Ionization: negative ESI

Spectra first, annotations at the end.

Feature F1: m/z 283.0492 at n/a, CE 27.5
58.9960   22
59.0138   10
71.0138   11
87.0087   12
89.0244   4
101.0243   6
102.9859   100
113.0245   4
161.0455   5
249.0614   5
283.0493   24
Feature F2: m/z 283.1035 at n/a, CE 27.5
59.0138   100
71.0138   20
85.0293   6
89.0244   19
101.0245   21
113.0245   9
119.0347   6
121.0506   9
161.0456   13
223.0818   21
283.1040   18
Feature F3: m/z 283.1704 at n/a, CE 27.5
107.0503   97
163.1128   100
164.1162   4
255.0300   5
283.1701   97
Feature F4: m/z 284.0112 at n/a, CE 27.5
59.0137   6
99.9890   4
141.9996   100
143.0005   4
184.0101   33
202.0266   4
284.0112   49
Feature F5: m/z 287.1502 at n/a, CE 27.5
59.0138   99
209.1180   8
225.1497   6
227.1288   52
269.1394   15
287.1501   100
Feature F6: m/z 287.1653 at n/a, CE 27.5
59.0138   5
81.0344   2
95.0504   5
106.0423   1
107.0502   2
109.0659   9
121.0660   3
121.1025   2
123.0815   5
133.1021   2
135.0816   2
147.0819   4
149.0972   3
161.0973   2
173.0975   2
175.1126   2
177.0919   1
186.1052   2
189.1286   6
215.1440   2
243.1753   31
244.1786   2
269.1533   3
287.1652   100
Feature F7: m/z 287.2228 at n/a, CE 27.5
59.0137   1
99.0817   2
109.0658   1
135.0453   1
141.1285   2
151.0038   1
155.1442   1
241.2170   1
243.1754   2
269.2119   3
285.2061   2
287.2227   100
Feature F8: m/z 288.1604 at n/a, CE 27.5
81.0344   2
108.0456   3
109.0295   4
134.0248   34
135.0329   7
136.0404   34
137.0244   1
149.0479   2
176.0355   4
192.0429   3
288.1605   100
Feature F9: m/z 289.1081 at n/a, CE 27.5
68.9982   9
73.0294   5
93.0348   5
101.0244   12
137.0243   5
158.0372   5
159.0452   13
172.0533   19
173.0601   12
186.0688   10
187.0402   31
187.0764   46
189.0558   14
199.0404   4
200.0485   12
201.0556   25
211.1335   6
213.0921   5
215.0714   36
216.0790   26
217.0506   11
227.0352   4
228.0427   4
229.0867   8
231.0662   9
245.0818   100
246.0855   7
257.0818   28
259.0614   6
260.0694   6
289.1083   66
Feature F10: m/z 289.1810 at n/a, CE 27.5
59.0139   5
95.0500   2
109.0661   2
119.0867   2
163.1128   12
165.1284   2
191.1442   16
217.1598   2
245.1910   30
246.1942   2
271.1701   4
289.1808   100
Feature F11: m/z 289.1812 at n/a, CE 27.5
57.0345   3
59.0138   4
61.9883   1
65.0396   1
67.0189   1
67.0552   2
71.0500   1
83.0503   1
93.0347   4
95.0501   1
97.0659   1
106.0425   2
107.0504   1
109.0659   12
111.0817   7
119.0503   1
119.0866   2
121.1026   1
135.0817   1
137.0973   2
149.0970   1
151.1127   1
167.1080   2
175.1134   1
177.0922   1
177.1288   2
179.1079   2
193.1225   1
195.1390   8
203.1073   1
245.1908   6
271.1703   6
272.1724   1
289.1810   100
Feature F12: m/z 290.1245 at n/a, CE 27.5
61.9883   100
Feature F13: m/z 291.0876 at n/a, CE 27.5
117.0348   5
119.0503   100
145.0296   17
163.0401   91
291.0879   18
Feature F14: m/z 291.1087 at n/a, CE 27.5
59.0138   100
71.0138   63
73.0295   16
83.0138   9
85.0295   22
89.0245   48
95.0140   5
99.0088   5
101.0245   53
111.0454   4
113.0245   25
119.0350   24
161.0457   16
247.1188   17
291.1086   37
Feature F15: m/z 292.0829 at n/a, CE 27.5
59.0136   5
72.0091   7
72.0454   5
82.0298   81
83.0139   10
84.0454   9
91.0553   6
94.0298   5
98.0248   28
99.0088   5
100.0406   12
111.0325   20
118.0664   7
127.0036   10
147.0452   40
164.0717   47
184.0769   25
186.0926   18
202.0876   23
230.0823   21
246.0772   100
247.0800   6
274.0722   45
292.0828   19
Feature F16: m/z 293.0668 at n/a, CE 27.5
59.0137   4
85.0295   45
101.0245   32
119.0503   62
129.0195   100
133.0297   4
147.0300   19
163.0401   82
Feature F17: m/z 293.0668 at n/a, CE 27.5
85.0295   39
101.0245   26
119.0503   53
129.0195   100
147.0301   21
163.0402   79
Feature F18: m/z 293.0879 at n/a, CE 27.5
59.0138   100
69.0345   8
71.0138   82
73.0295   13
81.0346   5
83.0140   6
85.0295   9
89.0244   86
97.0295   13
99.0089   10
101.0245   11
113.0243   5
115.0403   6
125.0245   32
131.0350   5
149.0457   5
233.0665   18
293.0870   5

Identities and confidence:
F1 (283.0492): C9H15O8S-; most likely C9H16O8S as [M-H]-. No structure assigned.
Possible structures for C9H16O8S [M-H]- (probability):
O=C(O)C(CS)OC1OC(CO)C(O)C(O)C1O (in silico), p=19%
O=C(O)C1(S)CC(O)C(O)C(C(O)C(O)CO)O1, p=4%
none of these, p=77%
Fragment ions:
58.9960 = C2H3S-
59.0138 = C2H3O2-
71.0138 = C3H3O2-
87.0087 = C3H3O3-
89.0244 = C3H5O3-
101.0243 = C4H5O3-
102.9859 = C3H3O2S-
113.0245 = C5H5O3-
161.0455 = C6H9O5-
249.0614 = C9H13O8- (loss of H2S)
283.0493 = C9H15O8S- precursor
F2 (283.1035): Level 3: related to the [M-H]- ion of Trehalose, OCC1OC(OC2OC(CO)C(O)C(O)C2O)C(O)C(O)C1O, with -C2H2O2 (-58.0055 Da). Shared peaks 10, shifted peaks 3. Ion C10H19O9-, neutral C10H20O9. Treat the relationship as a lead only.
Fragment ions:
59.0138 = C2H3O2-
71.0138 = C3H3O2-
85.0293 = C4H5O2-
89.0244 = C3H5O3-
101.0245 = C4H5O3-
113.0245 = C5H5O3-
119.0347 = C4H7O4-
121.0506 = C4H9O4-
161.0456 = C6H9O5-
283.1040 = C10H19O9- precursor
F3 (283.1704): C19H23O2-; most likely C19H24O2 as [M-H]-. No structure assigned. Likely class: Benzene and substituted derivatives.
Possible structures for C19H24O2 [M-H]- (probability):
Cc1ccc(O)c(Cc2cc(C)cc(C(C)(C)C)c2O)c1, p=47%
none of these, p=53%
Fragment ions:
107.0503 = C7H7O-
163.1128 = C11H15O-
283.1701 = C19H23O2- precursor
F4 (284.0112): No confident match or formula.
F5 (287.1502): The ion is C14H23O6-.
Fragment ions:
59.0138 = C2H3O2-
209.1180 = C12H17O3- (loss of C2H6O3)
225.1497 = C13H21O3- (loss of CH2O3)
227.1288 = C12H19O4- (loss of C2H4O2)
269.1394 = C14H21O5- (loss of H2O)
287.1501 = C14H23O6- precursor
F6 (287.1653): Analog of FA 20:6;O; mass difference -28.0313, -C2H4. (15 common, 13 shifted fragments) So [M-H]- of C18H24O3. Treat the relationship as a lead only.
Fragment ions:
59.0138 = C2H3O2-
81.0344 = C5H5O-
95.0504 = C6H7O-
107.0502 = C7H7O-
109.0659 = C7H9O-
121.0660 = C8H9O-
121.1025 = C9H13-
123.0815 = C8H11O-
133.1021 = C10H13-
135.0816 = C9H11O-
147.0819 = C10H11O-
149.0972 = C10H13O-
161.0973 = C11H13O-
175.1126 = C12H15O-
189.1286 = C13H17O- (loss of C5H6O2)
243.1753 = C17H23O- (loss of CO2)
287.1652 = C18H23O3- precursor
F7 (287.2228): The ion is C16H31O4-. Likely class: Fatty Acyls.
Fragment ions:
59.0137 = C2H3O2-
99.0817 = C6H11O-
109.0658 = C7H9O-
141.1285 = C9H17O-
155.1442 = C10H19O-
241.2170 = C15H29O2- (loss of CH2O2)
269.2119 = C16H29O3- (loss of H2O)
287.2227 = C16H31O4- precursor
F8 (288.1604): C17H22NO3-; most likely C17H23NO3 as [M-H]-. No structure assigned.
Fragment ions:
81.0344 = C5H5O-
108.0456 = C6H6NO-
109.0295 = C6H5O2-
134.0248 = C7H4NO2-
135.0329 = C7H5NO2-•
136.0404 = C7H6NO2-
137.0244 = C7H5O3-
176.0355 = C9H6NO3-
288.1605 = C17H22NO3- precursor
F9 (289.1081): The ion is C16H17O5-.
Fragment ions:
68.9982 = C3HO2-
73.0294 = C3H5O2-
93.0348 = C6H5O-
101.0244 = C4H5O3-
137.0243 = C7H5O3-
159.0452 = C10H7O2-
172.0533 = C11H8O2-•
186.0688 = C12H10O2-•
187.0402 = C11H7O3-
187.0764 = C12H11O2-
189.0558 = C11H9O3-
199.0404 = C12H7O3- (loss of C4H10O2)
200.0485 = C12H8O3-•
201.0556 = C12H9O3- (loss of C4H8O2)
213.0921 = C14H13O2- (loss of C2H4O3)
215.0714 = C13H11O3- (loss of C3H6O2)
216.0790 = C13H12O3-•
217.0506 = C12H9O4- (loss of C4H8O)
227.0352 = C13H7O4- (loss of C3H10O)
229.0867 = C14H13O3- (loss of C2H4O2)
231.0662 = C13H11O4- (loss of C3H6O)
245.0818 = C14H13O4- (loss of C2H4O)
257.0818 = C15H13O4- (loss of CH4O)
259.0614 = C14H11O5- (loss of C2H6)
289.1083 = C16H17O5- precursor
F10 (289.1810): The ion is C18H25O3-. Likely class: Fatty Acyls.
Fragment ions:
59.0139 = C2H3O2-
95.0500 = C6H7O-
109.0661 = C7H9O-
119.0867 = C9H11-
163.1128 = C11H15O-
165.1284 = C11H17O-
191.1442 = C13H19O- (loss of C5H6O2)
217.1598 = C15H21O- (loss of C3H4O2)
245.1910 = C17H25O- (loss of CO2)
271.1701 = C18H23O2- (loss of H2O)
289.1808 = C18H25O3- precursor
F11 (289.1812): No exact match. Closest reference: FA 18:4;O ([M-H]- 291.1966), shifted by -2.0157 (-H2). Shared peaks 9, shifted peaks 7. Formula C18H26O3, [M-H]-. Most simply two fewer hydrogens (one more ring or double bond), position undetermined. The formula is firmer than the structure.
Fragment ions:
57.0345 = C3H5O-
59.0138 = C2H3O2-
83.0503 = C5H7O-
93.0347 = C6H5O-
95.0501 = C6H7O-
97.0659 = C6H9O-
107.0504 = C7H7O-
109.0659 = C7H9O-
111.0817 = C7H11O-
135.0817 = C9H11O-
137.0973 = C9H13O-
149.0970 = C10H13O-
167.1080 = C10H15O2-
175.1134 = C12H15O-
177.0922 = C11H13O2-
177.1288 = C12H17O-
179.1079 = C11H15O2-
195.1390 = C12H19O2- (loss of C6H6O)
245.1908 = C17H25O- (loss of CO2)
271.1703 = C18H23O2- (loss of H2O)
289.1810 = C18H25O3- precursor
F12 (290.1245): The ion is C12H20NO7-.
F13 (291.0876): C15H15O6-; most likely C15H16O6 as [M-H]-. No structure assigned.
Possible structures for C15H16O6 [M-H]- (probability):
O=C(C=Cc1ccc(O)cc1)OC1C(O)C=CC(O)C1O (in silico), p=6%
O=C(C=Cc1ccc(O)cc1)OC1C=CC(O)C(O)C1O (in silico), p=4%
none of these, p=90%
Fragment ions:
117.0348 = C8H5O-
119.0503 = C8H7O-
145.0296 = C9H5O2-
163.0401 = C9H7O3-
291.0879 = C15H15O6- precursor
F14 (291.1087): C12H19O8-; most likely C12H20O8 as [M-H]-. No structure assigned.
Possible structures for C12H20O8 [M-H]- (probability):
CC(=CCCOC1OC(CO)C(O)C(O)C1O)C(=O)O, p=6%
O=C(O)CC=CCCOC1OC(CO)C(O)C(O)C1O (in silico), p=4%
none of these, p=90%
Fragment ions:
59.0138 = C2H3O2-
71.0138 = C3H3O2-
73.0295 = C3H5O2-
83.0138 = C4H3O2-
85.0295 = C4H5O2-
89.0245 = C3H5O3-
95.0140 = C5H3O2-
99.0088 = C4H3O3-
101.0245 = C4H5O3-
111.0454 = C6H7O2-
113.0245 = C5H5O3-
119.0350 = C4H7O4-
161.0457 = C6H9O5-
247.1188 = C11H19O6- (loss of CO2)
291.1086 = C12H19O8- precursor
F15 (292.0829): The ion is C14H14NO6-. Likely class: Carboxylic acids and derivatives.
Fragment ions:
59.0136 = C2H3O2-
72.0091 = C2H2NO2-
72.0454 = C3H6NO-
82.0298 = C4H4NO-
83.0139 = C4H3O2-
84.0454 = C4H6NO-
91.0553 = C7H7-
94.0298 = C5H4NO-
98.0248 = C4H4NO2-
99.0088 = C4H3O3-
100.0406 = C4H6NO2-
111.0325 = C5H5NO2-•
118.0664 = C8H8N-
127.0036 = C5H3O4-
147.0452 = C9H7O2-
164.0717 = C9H10NO2-
184.0769 = C12H10NO-
186.0926 = C12H12NO-
202.0876 = C12H12NO2- (loss of C2H2O4)
230.0823 = C13H12NO3- (loss of CH2O3)
246.0772 = C13H12NO4- (loss of CH2O2)
274.0722 = C14H12NO5- (loss of H2O)
292.0828 = C14H14NO6- precursor
F16 (293.0668): The ion is C14H13O7-. Likely class: Cinnamic acids and derivatives.
Fragment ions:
59.0137 = C2H3O2-
85.0295 = C4H5O2-
101.0245 = C4H5O3-
119.0503 = C8H7O-
129.0195 = C5H5O4-
133.0297 = C8H5O2-
147.0300 = C5H7O5-
163.0401 = C9H7O3-
F17 (293.0668): The ion is C14H13O7-. Likely class: Cinnamic acids and derivatives.
Fragment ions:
85.0295 = C4H5O2-
101.0245 = C4H5O3-
119.0503 = C8H7O-
129.0195 = C5H5O4-
147.0301 = C5H7O5-
163.0402 = C9H7O3-
F18 (293.0879): The ion is C11H17O9-.
Fragment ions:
59.0138 = C2H3O2-
69.0345 = C4H5O-
71.0138 = C3H3O2-
73.0295 = C3H5O2-
81.0346 = C5H5O-
83.0140 = C4H3O2-
85.0295 = C4H5O2-
89.0244 = C3H5O3-
97.0295 = C5H5O2-
99.0089 = C4H3O3-
101.0245 = C4H5O3-
113.0243 = C5H5O3-
115.0403 = C5H7O3-
125.0245 = C6H5O3-
131.0350 = C5H7O4-
149.0457 = C5H9O5-
233.0665 = C9H13O7- (loss of C2H4O2)
293.0870 = C11H17O9- precursor
